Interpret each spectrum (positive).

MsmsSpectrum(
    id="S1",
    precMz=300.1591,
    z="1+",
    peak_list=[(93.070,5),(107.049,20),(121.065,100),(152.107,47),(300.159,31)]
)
Ion C18H22NO3+, likely [M+H]+ of C18H21NO3; structure open. Retention time: 3.7 min.
Peaks: 93.070 C7H9+ | 107.049 C7H7O+ | 121.065 C8H9O+ | 152.107 C9H14NO+ | 300.159 C18H22NO3+ precursor

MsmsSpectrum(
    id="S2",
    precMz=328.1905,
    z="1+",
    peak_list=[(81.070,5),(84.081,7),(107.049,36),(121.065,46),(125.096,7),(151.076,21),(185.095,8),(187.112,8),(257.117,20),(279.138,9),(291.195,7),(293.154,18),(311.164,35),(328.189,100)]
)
Ion formula C20H26NO3+; adduct and structure open. Retention time: 3.8 min.
Peaks: 81.070 C6H9+ | 84.081 C5H10N+ | 107.049 C7H7O+ | 121.065 C8H9O+ | 125.096 C8H13O+ | 151.076 C9H11O2+ | 185.095 C13H13O+ | 187.112 C13H15O+ | 257.117 C16H17O3+ (C4H9N lost) | 279.138 C19H19O2+ (CH7NO lost) | 293.154 C20H21O2+ (H2O + NH3 lost) | 311.164 C20H23O3+ (NH3 lost) | 328.189 C20H26NO3+ precursor

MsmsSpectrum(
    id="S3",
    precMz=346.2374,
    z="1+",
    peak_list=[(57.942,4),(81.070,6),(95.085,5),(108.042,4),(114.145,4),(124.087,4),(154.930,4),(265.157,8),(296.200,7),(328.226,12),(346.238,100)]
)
Ion formula C21H32NO3+; adduct and structure open. Retention time: 3.9 min.
Peaks: 81.070 C6H9+ | 95.085 C7H11+ | 265.157 C19H21O+ (C2H11NO2 lost) | 296.200 C20H26NO+ (CH6O2 lost) | 328.226 C21H30NO2+ (H2O lost) | 346.238 C21H32NO3+ precursor
Candidates for C21H31NO3 [M+H]+, with the chance of each: CC12CCC3C(CC4(O)C5CCN4CCC35C)C1CC1OC(=O)CC12, p=0.18 | CC(=O)C1CCC2C3CCC4CC(=O)CCC4(C)C3C(=NO)CC12C, p=0.07 | CN1C(=O)C=CC2(C)C3CCC4(C)C(CC(=O)O)CCC4C3CCC12, p=0.04 | other, p=0.71

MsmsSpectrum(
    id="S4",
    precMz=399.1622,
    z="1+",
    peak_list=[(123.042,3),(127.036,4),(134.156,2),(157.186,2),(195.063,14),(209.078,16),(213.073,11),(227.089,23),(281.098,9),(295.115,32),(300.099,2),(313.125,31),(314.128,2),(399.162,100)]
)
Ion C17H28NaO9+, likely [M+Na]+ of C17H28O9; structure open. Likely class: Carboxylic acids and derivatives. Retention time: 4.1 min.
Peaks: 123.042 C5H8NaO2+ | 127.036 C4H8NaO3+ | 195.063 C8H12NaO4+ | 209.078 C9H14NaO4+ | 213.073 C8H14NaO5+ | 227.089 C9H16NaO5+ | 295.115 C13H20NaO6+ | 313.125 C13H22NaO7+ (C4H6O2 lost) | 399.162 C17H28NaO9+ precursor
Candidates for C17H28O9 [M+Na]+, with the chance of each: COC(=O)CC(C)OC(=O)CC(C)OC(=O)CC(C)OC(=O)CC(C)O (in silico), p=0.20 | other, p=0.80

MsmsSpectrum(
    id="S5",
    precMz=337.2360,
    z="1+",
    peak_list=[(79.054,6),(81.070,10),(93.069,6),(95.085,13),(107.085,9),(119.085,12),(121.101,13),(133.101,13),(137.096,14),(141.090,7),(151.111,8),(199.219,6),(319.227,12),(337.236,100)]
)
Ion formula C20H33O4+; adduct and structure open. Likely class: Prenol lipids. Retention time: 4.5 min.
Peaks: 79.054 C6H7+ | 81.070 C6H9+ | 93.069 C7H9+ | 95.085 C7H11+ | 107.085 C8H11+ | 119.085 C9H11+ | 121.101 C9H13+ | 133.101 C10H13+ | 137.096 C9H13O+ | 141.090 C8H13O2+ | 151.111 C10H15O+ | 319.227 C20H31O3+ (H2O lost) | 337.236 C20H33O4+ precursor

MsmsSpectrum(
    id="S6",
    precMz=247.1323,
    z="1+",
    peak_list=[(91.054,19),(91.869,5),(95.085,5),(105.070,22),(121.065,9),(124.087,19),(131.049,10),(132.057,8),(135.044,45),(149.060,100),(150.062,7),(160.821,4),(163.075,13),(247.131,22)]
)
Ion formula C15H19O3+; adduct and structure open. Retention time: 4.7 min.
Peaks: 91.054 C7H7+ | 95.085 C7H11+ | 105.070 C8H9+ | 121.065 C8H9O+ | 131.049 C9H7O+ | 135.044 C8H7O2+ | 149.060 C9H9O2+ (C6H10O lost) | 163.075 C10H11O2+ (C5H8O lost) | 247.131 C15H19O3+ precursor

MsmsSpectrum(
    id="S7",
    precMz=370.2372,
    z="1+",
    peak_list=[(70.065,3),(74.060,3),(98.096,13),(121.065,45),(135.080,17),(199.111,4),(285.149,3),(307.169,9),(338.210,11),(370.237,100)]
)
Ion C23H32NO3+, likely [M+H]+ of C23H31NO3; structure open. Retention time: 4.9 min.
Peaks: 70.065 C4H8N+ | 74.060 C3H8NO+ | 98.096 C6H12N+ | 121.065 C8H9O+ | 135.080 C9H11O+ | 199.111 C14H15O+ | 285.149 C18H21O3+ (C5H11N lost) | 307.169 C21H23O2+ (C2H9NO lost) | 338.210 C22H28NO2+ (CH4O lost) | 370.237 C23H32NO3+ precursor

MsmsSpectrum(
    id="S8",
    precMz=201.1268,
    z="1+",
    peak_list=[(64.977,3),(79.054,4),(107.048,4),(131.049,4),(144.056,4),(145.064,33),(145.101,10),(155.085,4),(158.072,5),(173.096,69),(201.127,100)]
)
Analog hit: a known compound | Cc1ccc2c(c1)C1(C(C)C)CCC2(C)OO1 | [M+H-H2O]+ | delta -14.0157 | -CH2. Ion formula C14H17O+. Treat the relationship as a lead only. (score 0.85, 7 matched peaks). Retention time: 5.1 min.
Peaks: 79.054 C6H7+ | 107.048 C7H7O+ (C7H10 lost) | 131.049 C9H7O+ (C5H10 lost) | 145.064 C10H9O+ (C4H8 lost) | 145.101 C11H13+ (C3H4O lost) | 155.085 C12H11+ (C2H6O lost) | 173.096 C12H13O+ (C2H4 lost) | 201.127 C14H17O+ precursor

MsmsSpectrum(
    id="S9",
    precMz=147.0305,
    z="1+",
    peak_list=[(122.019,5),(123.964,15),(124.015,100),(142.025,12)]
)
No annotation. Retention time: 6.4 min.

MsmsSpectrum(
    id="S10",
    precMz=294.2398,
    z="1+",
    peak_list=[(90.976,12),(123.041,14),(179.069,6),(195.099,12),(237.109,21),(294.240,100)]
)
Unassigned. Retention time: 6.4 min.

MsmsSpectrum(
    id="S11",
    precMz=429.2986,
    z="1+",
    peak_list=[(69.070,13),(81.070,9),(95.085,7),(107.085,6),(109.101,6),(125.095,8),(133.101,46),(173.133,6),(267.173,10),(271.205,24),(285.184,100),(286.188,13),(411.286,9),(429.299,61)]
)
Ion formula C27H41O4+; adduct and structure open. Retention time: 6.7 min.
Peaks: 69.070 C5H9+ | 81.070 C6H9+ | 95.085 C7H11+ | 107.085 C8H11+ | 109.101 C8H13+ | 125.095 C8H13O+ | 133.101 C10H13+ | 173.133 C13H17+ | 267.173 C19H23O+ | 271.205 C19H27O+ | 285.184 C19H25O2+ | 429.299 C27H41O4+ precursor

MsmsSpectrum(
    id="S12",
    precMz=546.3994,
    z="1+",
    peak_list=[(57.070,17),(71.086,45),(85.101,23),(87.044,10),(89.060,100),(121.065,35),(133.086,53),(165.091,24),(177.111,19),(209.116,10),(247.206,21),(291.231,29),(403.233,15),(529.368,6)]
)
Level 3: related to the [M+NH4]+ ion of Nonoxynol-9, CCCCCCCCCc1ccc(OCCOCCOCCOCCOCCOCCOCCOCCOCCO)cc1, with -C4H8O2 (-88.0524 Da). Ion C29H56NO8+, neutral C29H52O8. The scaffold is a hypothesis. Retention time: 6.8 min.
Peaks: 57.070 C4H9+ | 71.086 C5H11+ | 85.101 C6H13+ | 87.044 C4H7O2+ | 121.065 C8H9O+ | 165.091 C10H13O2+ | 209.116 C12H17O3+ | 247.206 C17H27O+ | 291.231 C19H31O2+ | 403.233 C20H35O8+

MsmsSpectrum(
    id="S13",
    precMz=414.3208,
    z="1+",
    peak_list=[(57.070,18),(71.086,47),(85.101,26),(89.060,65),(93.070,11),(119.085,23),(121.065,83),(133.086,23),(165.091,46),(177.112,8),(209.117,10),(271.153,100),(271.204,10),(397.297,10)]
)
Ion formula C23H44NO5+; adduct and structure open. Retention time: 6.9 min.
Peaks: 57.070 C4H9+ | 71.086 C5H11+ | 85.101 C6H13+ | 93.070 C7H9+ | 119.085 C9H11+ | 121.065 C8H9O+ | 165.091 C10H13O2+ | 209.117 C12H17O3+ | 271.153 C14H23O5+

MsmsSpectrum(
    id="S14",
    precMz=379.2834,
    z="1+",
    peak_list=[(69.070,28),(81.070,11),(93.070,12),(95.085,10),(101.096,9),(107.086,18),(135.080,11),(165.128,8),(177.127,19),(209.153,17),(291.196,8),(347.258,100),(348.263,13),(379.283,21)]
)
Ion formula C23H39O4+; adduct and structure open. Retention time: 7.3 min.
Peaks: 69.070 C5H9+ | 81.070 C6H9+ | 93.070 C7H9+ | 95.085 C7H11+ | 101.096 C6H13O+ | 107.086 C8H11+ | 135.080 C9H11O+ | 165.128 C11H17O+ | 177.127 C12H17O+ | 209.153 C13H21O2+ | 291.196 C18H27O3+ (C5H12O lost) | 347.258 C22H35O3+ (CH4O lost) | 379.283 C23H39O4+ precursor

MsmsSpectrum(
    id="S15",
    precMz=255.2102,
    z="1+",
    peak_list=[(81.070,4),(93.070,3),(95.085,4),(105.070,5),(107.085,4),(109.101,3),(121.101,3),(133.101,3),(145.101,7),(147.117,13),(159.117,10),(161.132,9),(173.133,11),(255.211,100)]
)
Ion formula C19H27+; adduct and structure open. Likely class: Steroids and steroid derivatives. Retention time: 8.3 min.
Peaks: 81.070 C6H9+ | 93.070 C7H9+ | 95.085 C7H11+ | 105.070 C8H9+ | 107.085 C8H11+ | 109.101 C8H13+ | 121.101 C9H13+ | 133.101 C10H13+ | 145.101 C11H13+ | 147.117 C11H15+ | 159.117 C12H15+ (C7H12 lost) | 161.132 C12H17+ (C7H10 lost) | 173.133 C13H17+ (C6H10 lost) | 255.211 C19H27+ precursor

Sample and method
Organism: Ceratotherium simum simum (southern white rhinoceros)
Instrument: Q Exactive
Study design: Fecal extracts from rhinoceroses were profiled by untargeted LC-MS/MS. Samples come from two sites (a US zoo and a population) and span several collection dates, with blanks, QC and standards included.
Sample: health: healthy; material: feces; method: C18 reverse phase, positive ESI, Q Exactive; sex: male; extract: methanol-water (1:1)
Title: SD Zoo - Rhino fecal samples 2019
Accession: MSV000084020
